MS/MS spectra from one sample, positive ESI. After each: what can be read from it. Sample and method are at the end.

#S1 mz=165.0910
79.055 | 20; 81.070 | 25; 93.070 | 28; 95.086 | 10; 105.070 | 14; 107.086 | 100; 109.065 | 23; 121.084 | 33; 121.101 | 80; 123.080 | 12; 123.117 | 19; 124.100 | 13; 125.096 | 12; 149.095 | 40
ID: Composition C10H13O2+; not identified further. Estimated probability 1.00. Retention 8.8 min.
Ranked candidates for C10H12O2 [M+H]+: Eugenol, C=CCc1ccc(O)c(OC)c1, p=7%; 1-phenylethyl acetate, CC(=O)OC(C)c1ccccc1, p=5%; Benzyl propionate, CCC(=O)OCc1ccccc1, p=3%; none of these, p=85%
Peak formulas, by exact mass: 123.080 = C8H11O+ (C2H2O lost); 121.101 = C9H13+ (CO2 lost); 109.065 = C7H9O+ (C3H4O lost); 107.086 = C8H11+ (C2H2O2 lost); 105.070 = C8H9+ (C2H4O2 lost); 95.086 = C7H11+ (C3H2O2 lost); 93.070 = C7H9+ (C3H4O2 lost); 81.070 = C6H9+ (C4H4O2 lost); 79.055 = C6H7+ (C4H6O2 lost)

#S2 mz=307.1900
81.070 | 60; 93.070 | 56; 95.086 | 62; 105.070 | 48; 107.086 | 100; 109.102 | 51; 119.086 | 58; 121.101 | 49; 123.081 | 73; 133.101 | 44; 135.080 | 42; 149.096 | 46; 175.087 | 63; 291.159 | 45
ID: Composition C18H27O4+; not identified further. Estimated probability 0.93. Retention 8.9 min.
Peak formulas, by exact mass: 291.159 = C17H23O4+ (CH4 lost); 149.096 = C10H13O+; 135.080 = C9H11O+; 133.101 = C10H13+; 123.081 = C8H11O+; 121.101 = C9H13+; 119.086 = C9H11+; 109.102 = C8H13+; 107.086 = C8H11+; 105.070 = C8H9+; 95.086 = C7H11+; 93.070 = C7H9+; 81.070 = C6H9+

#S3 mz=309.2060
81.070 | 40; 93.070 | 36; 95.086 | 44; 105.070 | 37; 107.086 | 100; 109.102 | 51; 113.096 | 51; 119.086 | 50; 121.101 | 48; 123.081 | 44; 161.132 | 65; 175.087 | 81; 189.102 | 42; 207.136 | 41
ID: Composition C18H29O4+; not identified further. Estimated probability 0.99. Retention 8.9 min.
Peak formulas, by exact mass: 161.132 = C12H17+; 123.081 = C8H11O+; 121.101 = C9H13+; 119.086 = C9H11+; 113.096 = C7H13O+; 109.102 = C8H13+; 107.086 = C8H11+; 105.070 = C8H9+; 95.086 = C7H11+; 93.070 = C7H9+; 81.070 = C6H9+

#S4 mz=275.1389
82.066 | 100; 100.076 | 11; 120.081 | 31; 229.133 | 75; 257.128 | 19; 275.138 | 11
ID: Likely formula C15H18N2O3 ([M+H]+, ion C15H19N2O3+). Class: Carboxylic acids and derivatives. Estimated probability 0.97. Retention 8.8 min.
Peak formulas, by exact mass: 275.138 = C15H19N2O3+ (precursor); 257.128 = C15H17N2O2+ (H2O lost); 229.133 = C14H17N2O+ (CH2O2 lost); 120.081 = C8H10N+; 100.076 = C5H10NO+; 82.066 = C5H8N+

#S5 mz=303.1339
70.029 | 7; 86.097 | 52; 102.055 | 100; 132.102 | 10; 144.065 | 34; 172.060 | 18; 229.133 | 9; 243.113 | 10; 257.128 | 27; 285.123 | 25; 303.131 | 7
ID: Likely formula C16H18N2O4 ([M+H]+, ion C16H19N2O4+). Estimated probability 0.84. Retention 8.8 min.
Peak formulas, by exact mass: 303.131 = C16H19N2O4+ (precursor); 257.128 = C15H17N2O2+ (CH2O2 lost); 243.113 = C14H15N2O2+ (C2H4O2 lost); 229.133 = C14H17N2O+ (C2H2O3 lost); 172.060 = C7H10NO4+; 144.065 = C6H10NO3+; 132.102 = C6H14NO2+; 102.055 = C4H8NO2+; 86.097 = C5H12N+; 70.029 = C3H4NO+

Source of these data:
Species: Streptomyces sp. 11-1-2
Acquired on: Q Exactive
Sample metadata: material: agar culture ethyl acetate extract; medium: yeast extract-malt extract-starch agar; strain: 11-1-2; genotype: wild type; time: 14 days
Study: Metabolomics of plant pathogen Streptomyces sp. 11-1-2
MassIVE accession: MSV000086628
